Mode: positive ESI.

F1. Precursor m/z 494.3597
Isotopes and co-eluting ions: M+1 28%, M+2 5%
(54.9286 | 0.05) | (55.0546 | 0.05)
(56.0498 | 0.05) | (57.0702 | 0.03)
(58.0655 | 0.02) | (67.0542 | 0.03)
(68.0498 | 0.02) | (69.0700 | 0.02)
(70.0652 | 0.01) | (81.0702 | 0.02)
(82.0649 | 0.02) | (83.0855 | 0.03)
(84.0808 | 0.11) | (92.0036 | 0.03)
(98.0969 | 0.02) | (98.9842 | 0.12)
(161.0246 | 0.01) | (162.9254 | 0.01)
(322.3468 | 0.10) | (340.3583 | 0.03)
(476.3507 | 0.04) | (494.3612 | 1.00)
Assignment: C25H53NO6P+ fits the precursor and fragments; [M+H]+ of C25H52NO6P. Structure not assigned. Eluted at 7.6 min. CE 53.
Fragment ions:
494.3612 C25H53NO6P+ precursor
476.3507 C25H51NO5P+
340.3583 C22H46NO+
322.3468 C22H44N+
98.9842 H4O4P+
98.0969 C6H12N+
84.0808 C5H10N+
83.0855 C6H11+
82.0649 C5H8N+
81.0702 C6H9+
70.0652 C4H8N+
69.0700 C5H9+
68.0498 C4H6N+
67.0542 C5H7+
58.0655 C3H8N+
57.0702 C4H9+
56.0498 C3H6N+
55.0546 C4H7+

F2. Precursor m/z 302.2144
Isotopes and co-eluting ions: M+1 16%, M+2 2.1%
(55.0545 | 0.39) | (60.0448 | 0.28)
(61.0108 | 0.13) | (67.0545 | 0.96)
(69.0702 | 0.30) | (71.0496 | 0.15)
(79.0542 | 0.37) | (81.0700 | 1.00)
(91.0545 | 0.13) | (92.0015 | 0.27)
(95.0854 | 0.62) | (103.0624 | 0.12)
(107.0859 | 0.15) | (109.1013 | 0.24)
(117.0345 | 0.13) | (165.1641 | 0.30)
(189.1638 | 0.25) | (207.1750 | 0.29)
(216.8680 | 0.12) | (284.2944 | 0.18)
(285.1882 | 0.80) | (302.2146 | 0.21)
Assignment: Ion formula probably C16H32NO2S+. Eluted at 6.3 min. CE 53.
Fragment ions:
302.2146 C16H32NO2S+ precursor
285.1882 C16H29O2S+
207.1750 C14H23O+
189.1638 C14H21+
165.1641 C12H21+
109.1013 C8H13+
107.0859 C8H11+
95.0854 C7H11+
91.0545 C7H7+
81.0700 C6H9+
79.0542 C6H7+
71.0496 C4H7O+
69.0702 C5H9+
67.0545 C5H7+
61.0108 C2H5S+
60.0448 C2H6NO+
55.0545 C4H7+

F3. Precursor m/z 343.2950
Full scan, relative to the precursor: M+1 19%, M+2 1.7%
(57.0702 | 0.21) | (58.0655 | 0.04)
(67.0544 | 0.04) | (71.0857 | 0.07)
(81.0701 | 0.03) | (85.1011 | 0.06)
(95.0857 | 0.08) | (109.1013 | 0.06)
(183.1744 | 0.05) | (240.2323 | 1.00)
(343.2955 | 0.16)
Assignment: Lauramidopropyl betaine, C19H38N2O3, [M+H]+, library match (level 2). SMILES CCCCCCCCCCCC(=O)NCCC[N+](C)(C)CC(=O)[O-] Chain isomers are possible. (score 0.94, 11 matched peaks). Eluted at 7.9 min. CE 53.
Fragment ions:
343.2955 C19H39N2O3+ precursor
240.2323 C15H30NO+
183.1744 C12H23O+
109.1013 C8H13+
95.0857 C7H11+
85.1011 C6H13+
81.0701 C6H9+
71.0857 C5H11+
67.0544 C5H7+
58.0655 C3H8N+
57.0702 C4H9+

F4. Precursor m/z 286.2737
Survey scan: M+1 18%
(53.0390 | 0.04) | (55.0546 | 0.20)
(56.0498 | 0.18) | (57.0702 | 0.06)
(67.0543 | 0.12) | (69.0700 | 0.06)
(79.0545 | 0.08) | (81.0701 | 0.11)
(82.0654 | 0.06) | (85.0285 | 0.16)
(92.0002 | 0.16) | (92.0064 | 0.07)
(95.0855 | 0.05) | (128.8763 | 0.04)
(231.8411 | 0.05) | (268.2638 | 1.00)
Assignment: Ion C17H36NO2+, likely [M+H]+ of C17H35NO2; structure open. Eluted at 6.2 min. CE 53.
Candidates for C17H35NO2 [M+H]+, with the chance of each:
CCCCCCCCCCCC1CCC(O)C(CO)N1 (in silico) (10%)
other (90%)
Fragment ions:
268.2638 C17H34NO+
95.0855 C7H11+
85.0285 C4H5O2+
82.0654 C5H8N+
81.0701 C6H9+
79.0545 C6H7+
69.0700 C5H9+
67.0543 C5H7+
57.0702 C4H9+
56.0498 C3H6N+
55.0546 C4H7+
53.0390 C4H5+

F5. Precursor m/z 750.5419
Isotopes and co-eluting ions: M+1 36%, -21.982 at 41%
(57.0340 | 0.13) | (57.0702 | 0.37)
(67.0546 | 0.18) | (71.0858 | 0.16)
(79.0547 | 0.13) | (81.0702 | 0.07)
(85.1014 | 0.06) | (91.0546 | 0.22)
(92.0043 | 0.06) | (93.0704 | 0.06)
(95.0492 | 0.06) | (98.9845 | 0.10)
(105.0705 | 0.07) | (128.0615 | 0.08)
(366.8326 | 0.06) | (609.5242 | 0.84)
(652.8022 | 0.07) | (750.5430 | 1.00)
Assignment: Ion formula C43H77NO7P+; adduct and structure open. Likely class: Glycerophospholipids. Eluted at 6.7 min. CE 53.
Fragment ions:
750.5430 C43H77NO7P+ precursor
609.5242 C41H69O3+
105.0705 C8H9+
98.9845 H4O4P+
95.0492 C6H7O+
93.0704 C7H9+
91.0546 C7H7+
85.1014 C6H13+
81.0702 C6H9+
79.0547 C6H7+
71.0858 C5H11+
67.0546 C5H7+
57.0702 C4H9+
57.0340 C3H5O+

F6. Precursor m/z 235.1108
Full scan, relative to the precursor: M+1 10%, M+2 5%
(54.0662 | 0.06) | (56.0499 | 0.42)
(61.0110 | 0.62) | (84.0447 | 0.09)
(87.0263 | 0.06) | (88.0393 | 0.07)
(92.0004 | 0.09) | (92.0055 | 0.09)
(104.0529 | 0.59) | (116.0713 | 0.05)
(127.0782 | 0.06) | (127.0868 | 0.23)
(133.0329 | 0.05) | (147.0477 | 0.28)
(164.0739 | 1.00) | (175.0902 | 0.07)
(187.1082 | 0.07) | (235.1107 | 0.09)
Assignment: Ion C9H19N2O3S+, likely [M+H]+ of C9H18N2O3S; structure open. Likely class: Carboxylic acids and derivatives. Eluted at 7.3 min. CE 53.
Candidates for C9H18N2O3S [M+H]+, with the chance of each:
COC(=O)C(CCSC)NC(=O)C(C)N (in silico) (20%)
other (80%)
Fragment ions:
235.1107 C9H19N2O3S+ precursor
187.1082 C8H15N2O3+
175.0902 C7H15N2OS+
164.0739 C6H14NO2S+
147.0477 C6H11O2S+
127.0868 C6H11N2O+
116.0713 C5H10NO2+
104.0529 C4H10NS+
88.0393 C3H6NO2+
87.0263 C4H7S+
84.0447 C4H6NO+
61.0110 C2H5S+
56.0499 C3H6N+

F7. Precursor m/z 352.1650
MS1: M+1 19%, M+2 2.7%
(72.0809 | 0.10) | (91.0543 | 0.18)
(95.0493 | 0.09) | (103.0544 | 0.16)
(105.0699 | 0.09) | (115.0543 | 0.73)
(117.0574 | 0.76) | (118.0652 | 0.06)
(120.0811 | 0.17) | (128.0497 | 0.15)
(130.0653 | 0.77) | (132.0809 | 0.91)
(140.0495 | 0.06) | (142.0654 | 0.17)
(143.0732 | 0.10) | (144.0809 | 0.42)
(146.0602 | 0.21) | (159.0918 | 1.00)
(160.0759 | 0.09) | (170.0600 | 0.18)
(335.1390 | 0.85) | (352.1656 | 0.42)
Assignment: Formula C20H21N3O3, ion [M+H]+. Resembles Trp-Phe (NC(Cc1c[nH]c2ccccc12)C(=O)NC(Cc1ccccc1)C(=O)O) but not peak for peak; possibly an isomer. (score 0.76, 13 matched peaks). Eluted at 7.9 min. CE 53.
Fragment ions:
352.1656 C20H22N3O3+ precursor
335.1390 C20H19N2O3+
170.0600 C11H8NO+
160.0759 C10H10NO+
159.0918 C10H11N2+
146.0602 C9H8NO+
144.0809 C10H10N+
142.0654 C10H8N+
132.0809 C9H10N+
130.0653 C9H8N+
120.0811 C8H10N+
118.0652 C8H8N+
117.0574 C8H7N+•
115.0543 C9H7+
103.0544 C8H7+

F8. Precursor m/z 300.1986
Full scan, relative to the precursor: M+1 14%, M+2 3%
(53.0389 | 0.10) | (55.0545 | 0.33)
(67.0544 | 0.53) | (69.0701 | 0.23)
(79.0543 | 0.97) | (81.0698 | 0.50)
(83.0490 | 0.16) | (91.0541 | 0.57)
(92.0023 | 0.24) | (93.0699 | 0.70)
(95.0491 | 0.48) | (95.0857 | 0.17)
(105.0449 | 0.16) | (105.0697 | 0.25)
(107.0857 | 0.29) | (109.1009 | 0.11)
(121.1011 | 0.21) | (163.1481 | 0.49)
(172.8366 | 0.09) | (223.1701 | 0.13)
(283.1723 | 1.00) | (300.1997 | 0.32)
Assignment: Ion formula C16H30NO2S+; adduct and structure open. Eluted at 6.5 min. CE 53.
Fragment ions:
300.1997 C16H30NO2S+ precursor
283.1723 C16H27O2S+
223.1701 C14H23O2+
163.1481 C12H19+
121.1011 C9H13+
109.1009 C8H13+
107.0857 C8H11+
105.0697 C8H9+
95.0857 C7H11+
95.0491 C6H7O+
93.0699 C7H9+
91.0541 C7H7+
83.0490 C5H7O+
81.0698 C6H9+
79.0543 C6H7+
69.0701 C5H9+
67.0544 C5H7+
55.0545 C4H7+
53.0389 C4H5+

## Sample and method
Species: Mus musculus
Instrument: Thermo Q Exactive Orbitrap
Preparation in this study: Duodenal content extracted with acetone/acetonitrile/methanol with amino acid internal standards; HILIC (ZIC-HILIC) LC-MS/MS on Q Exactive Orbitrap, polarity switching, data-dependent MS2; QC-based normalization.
Material: duodenum intestinal content
Time: 4 h after injection
Treatment: vehicle (saline)
Sample: chromatography: HILIC; Merck SeQuant ZIC-HILIC (150 x 2.1 mm, 5 µm); sample source: Intestinal content
Dataset: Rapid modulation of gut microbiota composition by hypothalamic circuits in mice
